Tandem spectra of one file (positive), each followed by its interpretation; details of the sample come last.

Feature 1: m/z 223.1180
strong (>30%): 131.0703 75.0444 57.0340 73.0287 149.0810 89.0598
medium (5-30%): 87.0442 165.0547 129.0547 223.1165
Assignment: Fragment formulas: 131.0703 C6H11O3+, 75.0444 C3H7O2+. Ion C9H19O6+, likely [M+H]+ of C9H18O6; structure open. Retention time: 27 s.

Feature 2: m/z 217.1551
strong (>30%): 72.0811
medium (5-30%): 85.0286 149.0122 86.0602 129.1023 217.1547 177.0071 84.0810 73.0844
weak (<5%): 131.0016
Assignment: Fragments: 129.1023 C6H13N2O+, 86.0602 C4H8NO+, 85.0286 C4H5O2+, 72.0811 C4H10N+. Ion C10H21N2O3+, likely [M+H]+ of C10H20N2O3; structure open. Class: Carboxylic acids and derivatives. Retention time: 30 s.
Ranked candidates for C10H20N2O3 [M+H]+: Valylvaline, CC(C)C(N)C(=O)NC(C(=O)O)C(C)C (0.21); 2-(2-aminopentanoylamino)-3-methylbutanoic acid, CCCC(N)C(=O)NC(C(=O)O)C(C)C (0.03); none of these (0.76)

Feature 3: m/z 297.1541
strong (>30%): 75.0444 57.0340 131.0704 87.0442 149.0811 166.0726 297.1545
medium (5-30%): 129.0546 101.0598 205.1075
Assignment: Fragment formulas: 75.0444 C3H7O2+, 57.0340 C3H5O+. The ion is C12H25O8+. Retention time: 30 s.

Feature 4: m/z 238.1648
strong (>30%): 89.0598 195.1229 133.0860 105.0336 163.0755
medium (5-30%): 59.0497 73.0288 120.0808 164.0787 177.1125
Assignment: Peaks explained: 195.1229 C8H19O5+, 177.1125 C8H17O4+, 105.0336 C7H5O+, 89.0598 C4H9O2+, 73.0288 C3H5O2+, 59.0497 C3H7O+. The ion is C10H24NO5+. Retention time: 46 s.
Ranked candidates: 15-Crown-5, C1COCCOCCOCCOCCO1 as [M+NH4]+ (0.24); 2-[2-[2-[2-(2-aminoethoxy)ethoxy]ethoxy]ethoxy]ethanol, NCCOCCOCCOCCOCCO as [M+H]+ (0.15); 2-[2-[2-(2-ethenoxyethoxy)ethoxy]ethoxy]ethanol, C=COCCOCCOCCOCCO as [M+NH4]+ (0.13); 2-methyl-1,3,6,9,12-pentaoxacyclotetradecane, CC1OCCOCCOCCOCCO1 as [M+NH4]+ (0.06); none of these (0.42)

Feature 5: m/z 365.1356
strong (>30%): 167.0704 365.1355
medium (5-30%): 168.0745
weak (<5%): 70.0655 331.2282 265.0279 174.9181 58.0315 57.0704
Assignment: The ion is C20H22NaO5+. This ion alone may not settle the call. Retention time: 46 s.

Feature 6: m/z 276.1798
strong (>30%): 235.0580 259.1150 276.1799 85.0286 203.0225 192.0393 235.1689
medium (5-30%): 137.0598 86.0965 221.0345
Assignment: Lipid: CAR 6:0;O (C13H25NO5, [M+H]+). Retention time: 59 s.

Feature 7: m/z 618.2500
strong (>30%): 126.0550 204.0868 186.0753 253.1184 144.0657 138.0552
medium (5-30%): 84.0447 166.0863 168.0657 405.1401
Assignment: Fragments: 253.1184 C12H17N2O4+, 204.0868 C8H14NO5+, 186.0753 C8H12NO4+, 144.0657 C6H10NO3+, 138.0552 C7H8NO2+, 126.0550 C6H8NO2+. Ion C26H40N3O14+, likely [M+H]+ of C26H39N3O14; structure open. Class: Carboxylic acids and derivatives. Retention time: 61 s.

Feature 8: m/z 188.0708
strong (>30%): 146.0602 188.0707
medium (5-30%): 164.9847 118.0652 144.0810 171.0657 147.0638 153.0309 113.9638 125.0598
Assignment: Fragment formulas: 146.0602 C9H8NO+, 144.0810 C10H10N+, 118.0652 C8H8N+. The ion is C11H10NO2+. Retention time: 62 s.

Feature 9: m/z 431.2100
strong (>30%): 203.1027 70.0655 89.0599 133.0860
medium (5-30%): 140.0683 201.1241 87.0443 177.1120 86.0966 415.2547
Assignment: Fragments: 203.1027 C8H15N2O4+, 89.0599 C4H9O2+, 70.0655 C4H8N+. Ion C18H31N4O8+, likely [M+H]+ of C18H30N4O8; structure open. Class: Polypeptides. Retention time: 82 s.
Ranked candidates for C18H30N4O8 [M+H]+: CCC(C)C(NC(=O)C(N)CC(=O)O)C(=O)N1CCCC1C(=O)NC(CO)C(=O)O (in silico) (0.11); CC(C)CC(NC(=O)C(N)CC(=O)O)C(=O)N1CCCC1C(=O)NC(CO)C(=O)O (in silico) (0.06); none of these (0.83)

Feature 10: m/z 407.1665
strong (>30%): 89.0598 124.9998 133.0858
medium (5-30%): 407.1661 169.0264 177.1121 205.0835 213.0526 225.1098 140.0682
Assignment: Peaks explained: 124.9998 C2H6O4P+, 89.0598 C4H9O2+. Ion C14H32O11P+, likely [M+H]+ of C14H31O11P; structure open. Class: Organic phosphoric acids and derivatives. Retention time: 84 s.
Ranked candidates for C14H31O11P [M+H]+: O=P(O)(O)OCCOCCOCCOCCOCCOCCOCCO (in silico) (0.20); none of these (0.80)

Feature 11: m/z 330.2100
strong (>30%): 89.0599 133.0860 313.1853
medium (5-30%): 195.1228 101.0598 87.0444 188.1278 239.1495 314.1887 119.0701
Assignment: Assigned ions: 313.1853 C13H29O8+, 195.1228 C8H19O5+, 101.0598 C5H9O2+, 89.0599 C4H9O2+. Ion C13H32NO8+, likely [M+NH4]+ of C13H28O8; structure open. Class: Glycerolipids. Retention time: 85 s.
Ranked candidates for C13H28O8 [M+NH4]+: OCCOCCOCCOCC(O)COCCOCCO (in silico) (0.07); OCCOCCOCCOCCOCC(O)COCCO (in silico) (0.04); pentaerythritol ethoxylate (3/4 EO/OH), OCCOCC(COCCO)(COCCO)COCCO (0.03); none of these (0.86)

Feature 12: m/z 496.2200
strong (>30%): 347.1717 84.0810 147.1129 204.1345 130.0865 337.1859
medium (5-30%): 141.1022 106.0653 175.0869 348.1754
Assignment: Fragments: 347.1717 C17H23N4O4+, 147.1129 C6H15N2O2+, 84.0810 C5H10N+. Ion C22H34N5O6S+, likely [M+H]+ of C22H33N5O6S; structure open. Retention time: 93 s.
Ranked candidates for C22H33N5O6S [M+H]+: CC1(C)SC(C(NC(=O)C(N)c2ccccc2)C(=O)NCCCCC(N)C(=O)O)NC1C(=O)O (in silico) (0.22); none of these (0.78)

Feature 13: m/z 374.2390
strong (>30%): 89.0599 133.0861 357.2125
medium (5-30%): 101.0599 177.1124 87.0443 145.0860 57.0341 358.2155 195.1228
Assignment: Fragment formulas: 357.2125 C15H33O9+, 177.1124 C8H17O4+, 145.0860 C7H13O3+, 101.0599 C5H9O2+, 89.0599 C4H9O2+, 87.0443 C4H7O2+. Ion C15H36NO9+, likely [M+NH4]+ of C15H32O9; structure open. Class: Glycerolipids. Retention time: 99 s.
Ranked candidates for C15H32O9 [M+NH4]+: 1,3-bis[2-[2-(2-hydroxyethoxy)ethoxy]ethoxy]propan-2-ol, OCCOCCOCCOCC(O)COCCOCCOCCO (0.32); OCCOCCOCC(COCCOCCO)OCCOCCO (0.07); OCCOCCOCCOCCOCCOCCOCC(O)CO (0.04); none of these (0.57)

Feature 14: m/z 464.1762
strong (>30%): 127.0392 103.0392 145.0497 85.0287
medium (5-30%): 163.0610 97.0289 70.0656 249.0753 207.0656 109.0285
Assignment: Assigned ions: 145.0497 C6H9O4+, 127.0392 C6H7O3+, 103.0392 C4H7O3+. Ion C19H30NO12+, likely [M+NH4]+ of C19H26O12; structure open. Retention time: 101 s.
Ranked candidates for C19H26O12 [M+NH4]+: COc1cc(OC2OC(COC(=O)CC(C)(O)CC(=O)O)C(O)C(O)C2O)ccc1O (0.14); none of these (0.86)

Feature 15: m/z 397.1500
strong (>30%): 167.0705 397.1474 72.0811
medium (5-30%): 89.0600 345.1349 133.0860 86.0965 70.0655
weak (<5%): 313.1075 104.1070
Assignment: Peaks explained: 167.0705 C9H11O3+, 89.0600 C4H9O2+. Ion C17H26NaO9+, likely [M+Na]+ of C17H26O9; structure open. Retention time: 102 s.

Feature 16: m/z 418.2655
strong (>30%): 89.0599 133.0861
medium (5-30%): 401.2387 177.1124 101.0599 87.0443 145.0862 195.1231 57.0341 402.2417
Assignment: Main product ions: 401.2387 C17H37O10+, 177.1124 C8H17O4+, 101.0599 C5H9O2+, 89.0599 C4H9O2+. Ion C17H40NO10+, likely [M+NH4]+ of C17H36O10; structure open. Class: Glycerolipids. Retention time: 106 s.
Ranked candidates for C17H36O10 [M+NH4]+: OCCOCCOCCOCCOCCOCC(O)COCCOCCO (in silico) (0.08); OCCOCCOCCOCCOCC(O)COCCOCCOCCO (in silico) (0.07); none of these (0.85)

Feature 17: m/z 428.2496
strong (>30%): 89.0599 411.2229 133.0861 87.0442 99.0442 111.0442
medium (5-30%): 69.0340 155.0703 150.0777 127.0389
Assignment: Fragment formulas: 411.2229 C18H35O10+, 99.0442 C5H7O2+, 89.0599 C4H9O2+, 87.0442 C4H7O2+. Ion C18H38NO10+, likely [M+NH4]+ of C18H34O10; structure open. Retention time: 108 s.

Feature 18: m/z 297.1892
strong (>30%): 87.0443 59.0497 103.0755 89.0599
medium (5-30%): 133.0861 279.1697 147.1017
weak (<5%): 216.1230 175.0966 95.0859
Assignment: Main product ions: 103.0755 C5H11O2+, 87.0443 C4H7O2+, 59.0497 C3H7O+. The ion is C13H29O7+. Retention time: 112 s.

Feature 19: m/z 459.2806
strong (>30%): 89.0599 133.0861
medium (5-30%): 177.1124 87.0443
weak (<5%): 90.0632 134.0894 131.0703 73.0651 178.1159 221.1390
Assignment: Fragment formulas: 177.1124 C8H17O4+, 89.0599 C4H9O2+, 87.0443 C4H7O2+. [M+H]+ of C20H42O11. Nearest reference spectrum decaethylene glycol, OCCOCCOCCOCCOCCOCCOCCOCCOCCOCCO; the fit is partial, so an isomer is as likely. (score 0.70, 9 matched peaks). Retention time: 118 s.

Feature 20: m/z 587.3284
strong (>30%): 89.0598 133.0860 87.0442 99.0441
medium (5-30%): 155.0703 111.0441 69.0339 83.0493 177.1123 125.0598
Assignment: Peaks explained: 89.0598 C4H9O2+, 87.0442 C4H7O2+. Ion C26H51O14+, likely [M+H]+ of C26H50O14; structure open. Retention time: 124 s.
Ranked candidates for C26H50O14 [M+H]+: OCCOCCOCCOCCOCCOC1COC2C(OCCOCCOCCOCCOCCO)COC12 (in silico) (0.09); O=C(CCCCC(=O)OCCOCCOCCOCCOCCO)OCCOCCOCCOCCOCCO (in silico) (0.04); none of these (0.87)

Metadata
Source: Homo sapiens
MS platform: Q Exactive
Study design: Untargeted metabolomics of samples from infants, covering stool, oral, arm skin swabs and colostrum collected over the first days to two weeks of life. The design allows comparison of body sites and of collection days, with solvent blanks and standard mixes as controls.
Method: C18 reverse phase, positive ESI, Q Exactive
Material: feces
Extract: ethanol-water (9:1)
Time: day 6
Accession: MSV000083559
